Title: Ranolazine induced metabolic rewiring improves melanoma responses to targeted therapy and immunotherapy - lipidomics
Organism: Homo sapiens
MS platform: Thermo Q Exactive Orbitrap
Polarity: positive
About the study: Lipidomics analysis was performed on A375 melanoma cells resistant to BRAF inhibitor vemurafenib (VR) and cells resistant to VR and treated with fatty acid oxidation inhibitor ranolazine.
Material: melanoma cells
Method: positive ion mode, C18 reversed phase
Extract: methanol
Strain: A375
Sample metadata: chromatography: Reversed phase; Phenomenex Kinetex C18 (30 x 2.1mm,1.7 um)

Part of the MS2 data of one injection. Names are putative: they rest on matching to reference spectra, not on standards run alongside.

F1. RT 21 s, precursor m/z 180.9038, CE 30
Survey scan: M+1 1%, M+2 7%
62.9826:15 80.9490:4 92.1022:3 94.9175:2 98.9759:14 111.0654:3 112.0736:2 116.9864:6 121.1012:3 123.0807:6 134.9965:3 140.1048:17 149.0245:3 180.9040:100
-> No confident match or formula.

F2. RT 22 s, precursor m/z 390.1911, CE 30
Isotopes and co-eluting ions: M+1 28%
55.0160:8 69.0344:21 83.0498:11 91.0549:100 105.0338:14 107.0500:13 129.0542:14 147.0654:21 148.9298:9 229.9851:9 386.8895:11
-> C21H28NO6+; most likely C21H24O6 as [M+NH4]+. No structure assigned.
Chance of each structure for C21H24O6 [M+NH4]+: 18% COC1OC2COC(c3ccccc3)OC2C(OCc2ccccc2)C1O; 6% COC1OC2COC(c3ccccc3)OC2C(O)C1OCc1ccccc1; 4% COC1C(OCc2ccccc2)OC2COC(c3ccccc3)OC2C1O; 72% something else
Peak assignments: 69.0344 C4H5O+; 83.0498 C5H7O+; 91.0549 C7H7+; 105.0338 C7H5O+; 107.0500 C7H7O+; 147.0654 C6H11O4+

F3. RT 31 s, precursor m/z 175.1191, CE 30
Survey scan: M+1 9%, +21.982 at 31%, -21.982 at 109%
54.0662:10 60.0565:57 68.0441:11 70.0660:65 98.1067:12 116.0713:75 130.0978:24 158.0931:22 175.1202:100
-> [M+H]+ of Arginine (C6H14N4O2); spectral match. N=C(N)NCCCC(N)C(=O)O.
Peak assignments: 70.0660 C4H8N+; 116.0713 C5H10NO2+ (*CCCC(N)C(=O)O); 130.0978 C5H12N3O+ (loss of CH3NO); 158.0931 C6H12N3O2+ (loss of NH3); 175.1202 C6H15N4O2+ precursor

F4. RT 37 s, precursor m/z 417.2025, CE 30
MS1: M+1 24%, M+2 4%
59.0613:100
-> The ion is C22H29N2O6+. This ion alone may not settle the call.
Peak assignments: 59.0613 C2H7N2+

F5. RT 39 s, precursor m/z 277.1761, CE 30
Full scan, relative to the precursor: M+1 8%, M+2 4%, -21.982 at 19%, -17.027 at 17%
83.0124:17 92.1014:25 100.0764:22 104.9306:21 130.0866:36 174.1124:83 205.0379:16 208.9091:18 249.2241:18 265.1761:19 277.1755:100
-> No confident match or formula.

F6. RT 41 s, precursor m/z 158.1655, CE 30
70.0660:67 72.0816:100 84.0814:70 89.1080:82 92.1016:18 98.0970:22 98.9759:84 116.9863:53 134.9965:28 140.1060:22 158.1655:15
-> C8H20N3+; most likely C8H19N3 as [M+H]+. No structure assigned.
Chance of each structure for C8H19N3 [M+H]+: 20% N'-[3-(aziridin-1-yl)propyl]propane-1,3-diamine, NCCCNCCCN1CC1; 12% NCC=CCNCCCCN (in silico); 68% something else
Peak assignments: 70.0660 C4H8N+ (loss of C4H12N2); 72.0816 C4H10N+ (loss of C4H10N2); 84.0814 C5H10N+ (loss of C3H10N2); 89.1080 C4H13N2+ (loss of C4H7N); 98.0970 C6H12N+ (loss of C2H8N2); 158.1655 C8H20N3+ precursor

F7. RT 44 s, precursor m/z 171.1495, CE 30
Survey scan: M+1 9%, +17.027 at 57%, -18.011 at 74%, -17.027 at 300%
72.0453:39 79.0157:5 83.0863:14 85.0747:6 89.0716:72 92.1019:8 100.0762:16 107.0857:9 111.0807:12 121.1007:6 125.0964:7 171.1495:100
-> The ion is C9H19N2O+.
Peak assignments: 72.0453 C3H6NO+ (loss of C6H13N); 83.0863 C6H11+ (loss of C3H8N2O); 89.0716 C3H9N2O+ (loss of C6H10); 100.0762 C5H10NO+ (loss of C4H9N); 107.0857 C8H11+ (loss of CH8N2O); 111.0807 C7H11O+ (loss of C2H8N2); 125.0964 C8H13O+ (loss of CH6N2); 171.1495 C9H19N2O+ precursor

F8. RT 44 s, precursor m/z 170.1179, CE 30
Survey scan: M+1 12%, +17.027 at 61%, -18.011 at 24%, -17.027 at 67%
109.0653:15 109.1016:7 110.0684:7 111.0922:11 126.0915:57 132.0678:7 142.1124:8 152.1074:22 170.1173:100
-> The ion is C9H16NO2+.
Peak assignments: 109.0653 C7H9O+ (loss of C2H7NO); 109.1016 C8H13+ (loss of CH3NO2); 126.0915 C7H12NO+ (loss of C2H4O); 152.1074 C9H14NO+ (loss of H2O); 170.1173 C9H16NO2+ precursor

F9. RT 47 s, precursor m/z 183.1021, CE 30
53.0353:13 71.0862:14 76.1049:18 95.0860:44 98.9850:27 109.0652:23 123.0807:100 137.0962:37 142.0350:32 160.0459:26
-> The ion is C10H15O3+.
Peak assignments: 71.0862 C5H11+; 95.0860 C7H11+ (loss of C3H4O3); 109.0652 C7H9O+ (loss of C3H6O2); 123.0807 C8H11O+ (loss of C2H4O2); 137.0962 C9H13O+ (loss of CH2O2)

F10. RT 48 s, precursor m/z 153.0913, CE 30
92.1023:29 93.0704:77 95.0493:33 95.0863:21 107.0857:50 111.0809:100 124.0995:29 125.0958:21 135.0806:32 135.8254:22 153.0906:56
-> The ion is C9H13O2+.
Peak assignments: 93.0704 C7H9+ (loss of C2H4O2); 95.0493 C6H7O+ (loss of C3H6O); 95.0863 C7H11+ (loss of C2H2O2); 107.0857 C8H11+ (loss of CH2O2); 111.0809 C7H11O+ (loss of C2H2O); 125.0958 C8H13O+ (loss of CO); 135.0806 C9H11O+ (loss of H2O); 153.0906 C9H13O2+ precursor

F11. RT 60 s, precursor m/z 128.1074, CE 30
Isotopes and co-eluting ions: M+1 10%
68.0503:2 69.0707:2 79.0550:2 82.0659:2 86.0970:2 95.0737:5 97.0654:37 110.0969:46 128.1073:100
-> The ion is C7H14NO+.
Peak assignments: 68.0503 C4H6N+ (loss of C3H8O); 69.0707 C5H9+ (loss of C2H5NO); 79.0550 C6H7+ (loss of CH7NO); 82.0659 C5H8N+ (loss of C2H6O); 86.0970 C5H12N+ (loss of C2H2O); 97.0654 C6H9O+ (loss of CH5N); 110.0969 C7H12N+ (loss of H2O); 128.1073 C7H14NO+ precursor

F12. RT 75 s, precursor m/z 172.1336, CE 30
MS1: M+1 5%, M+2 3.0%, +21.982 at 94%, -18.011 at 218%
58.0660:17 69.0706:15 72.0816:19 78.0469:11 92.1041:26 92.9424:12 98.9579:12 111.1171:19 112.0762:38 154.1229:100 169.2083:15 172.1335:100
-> The ion is C9H18NO2+.
Peak assignments: 58.0660 C3H8N+; 69.0706 C5H9+; 72.0816 C4H10N+; 78.0469 C6H6+•; 111.1171 C8H15+ (loss of CH3NO2); 112.0762 C6H10NO+ (loss of C3H8O); 154.1229 C9H16NO+ (loss of H2O); 172.1335 C9H18NO2+ precursor

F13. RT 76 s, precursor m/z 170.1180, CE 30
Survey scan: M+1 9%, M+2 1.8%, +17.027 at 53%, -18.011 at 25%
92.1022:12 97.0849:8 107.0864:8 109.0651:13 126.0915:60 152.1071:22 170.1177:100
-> The ion is C9H16NO2+.
Peak assignments: 107.0864 C8H11+ (loss of CH5NO2); 109.0651 C7H9O+ (loss of C2H7NO); 126.0915 C7H12NO+ (loss of C2H4O); 152.1071 C9H14NO+ (loss of H2O); 170.1177 C9H16NO2+ precursor

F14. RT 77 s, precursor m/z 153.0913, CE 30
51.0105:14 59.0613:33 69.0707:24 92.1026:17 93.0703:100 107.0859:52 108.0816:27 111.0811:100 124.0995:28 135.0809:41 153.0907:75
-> The ion is C9H13O2+.
Peak assignments: 69.0707 C5H9+ (loss of C4H4O2); 93.0703 C7H9+ (loss of C2H4O2); 107.0859 C8H11+ (loss of CH2O2); 111.0811 C7H11O+ (loss of C2H2O); 135.0809 C9H11O+ (loss of H2O); 153.0907 C9H13O2+ precursor

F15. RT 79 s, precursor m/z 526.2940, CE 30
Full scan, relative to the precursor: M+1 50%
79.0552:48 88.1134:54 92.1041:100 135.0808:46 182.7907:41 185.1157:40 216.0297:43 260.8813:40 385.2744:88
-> LPE 22:6, C27H44NO7P, [M+H]+; lysophosphatidylethanolamine by its class-specific fragments. Double-bond position and branching are not determined.
Peak assignments: 79.0552 C6H7+; 88.1134 C5H14N+; 135.0808 C9H11O+; 216.0297 C11H6NO4+

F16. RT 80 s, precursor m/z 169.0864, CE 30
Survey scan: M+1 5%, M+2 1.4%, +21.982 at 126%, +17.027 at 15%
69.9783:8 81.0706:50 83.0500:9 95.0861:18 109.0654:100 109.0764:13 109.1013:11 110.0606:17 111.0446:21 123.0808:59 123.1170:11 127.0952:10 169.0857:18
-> C9H13O3+; most likely C9H12O3 as [M+H]+. No structure assigned.
Chance of each structure for C9H12O3 [M+H]+: 40% 3-methyl-2-(3-oxobutyl)-2H-furan-5-one, CC(=O)CCC1OC(=O)C=C1C; 10% 3,5-dimethyl-5-(2-oxopropyl)furan-2-one, CC(=O)CC1(C)C=C(C)C(=O)O1; 5% CC(=O)CCC1=C(C)COC1=O (in silico); 45% something else
Peak assignments: 81.0706 C6H9+ (loss of C3H4O3); 83.0500 C5H7O+ (loss of C4H6O2); 95.0861 C7H11+ (loss of C2H2O3); 109.0654 C7H9O+ (loss of C2H4O2); 111.0446 C6H7O2+ (loss of C3H6O); 123.0808 C8H11O+ (loss of CH2O2); 169.0857 C9H13O3+ precursor

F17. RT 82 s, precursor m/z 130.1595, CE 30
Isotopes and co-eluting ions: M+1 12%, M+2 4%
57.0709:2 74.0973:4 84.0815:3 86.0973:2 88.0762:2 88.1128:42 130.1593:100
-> The ion is C8H20N+.
Peak assignments: 57.0709 C4H9+ (loss of C4H11N); 74.0973 C4H12N+ (loss of C4H8); 86.0973 C5H12N+ (loss of C3H8); 88.1128 C5H14N+ (loss of C3H6); 130.1593 C8H20N+ precursor

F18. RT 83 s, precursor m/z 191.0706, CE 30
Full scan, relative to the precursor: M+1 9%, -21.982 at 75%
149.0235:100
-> The ion is C11H11O3+.
Chance of each structure for C11H12O4 [M+H-H2O]+: 19% 2-propoxycarbonylbenzoic acid, CCCOC(=O)c1ccccc1C(=O)O; 81% something else
Peak assignments: 149.0235 C8H5O3+ (loss of C3H6)
